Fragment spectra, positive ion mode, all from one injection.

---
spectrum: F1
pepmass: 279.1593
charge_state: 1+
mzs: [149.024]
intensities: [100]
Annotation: Likely formula C16H22O4 ([M+H]+, ion C16H23O4+). Likely class: Benzene and substituted derivatives. Observed at 1890 s.
Candidates for C16H22O4 [M+H]+, with the chance of each: 34% Dibutyl phthalate, CCCCOC(=O)c1ccccc1C(=O)OCCCC | 7% Diisobutyl phthalate, CC(C)COC(=O)c1ccccc1C(=O)OCC(C)C | 7% Octyl hydrogen phthalate, CCCCCCCCOC(=O)c1ccccc1C(=O)O | 52% other
Assigned peaks: 149.024 = C8H5O3+

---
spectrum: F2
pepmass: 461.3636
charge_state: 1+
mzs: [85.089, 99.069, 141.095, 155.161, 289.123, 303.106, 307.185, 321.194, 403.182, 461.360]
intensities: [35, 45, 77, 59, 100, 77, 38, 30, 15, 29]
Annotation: No confident match or formula. Observed at 1944 s.

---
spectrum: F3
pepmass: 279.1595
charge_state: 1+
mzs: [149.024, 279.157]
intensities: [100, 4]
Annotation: Likely formula C16H22O4 ([M+H]+, ion C16H23O4+). Likely class: Benzene and substituted derivatives. Observed at 1945 s.
Candidates for C16H22O4 [M+H]+, with the chance of each: 34% Dibutyl phthalate, CCCCOC(=O)c1ccccc1C(=O)OCCCC | 7% Diisobutyl phthalate, CC(C)COC(=O)c1ccccc1C(=O)OCC(C)C | 6% Octyl hydrogen phthalate, CCCCCCCCOC(=O)c1ccccc1C(=O)O | 53% other
Assigned peaks: 279.157 = C16H23O4+ precursor | 149.024 = C8H5O3+

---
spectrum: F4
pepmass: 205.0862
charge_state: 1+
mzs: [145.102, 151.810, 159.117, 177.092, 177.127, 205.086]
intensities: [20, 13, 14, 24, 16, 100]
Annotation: Ion formula C12H13O3+; adduct and structure open. Observed at 1951 s.
Assigned peaks: 205.086 = C12H13O3+ precursor | 177.092 = C11H13O2+ (CO lost)

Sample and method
Acquired on: LTQ Velos ETD
Sample metadata: method: lipidomics LC-MS/MS positive mode; run type: pooled QC
Study: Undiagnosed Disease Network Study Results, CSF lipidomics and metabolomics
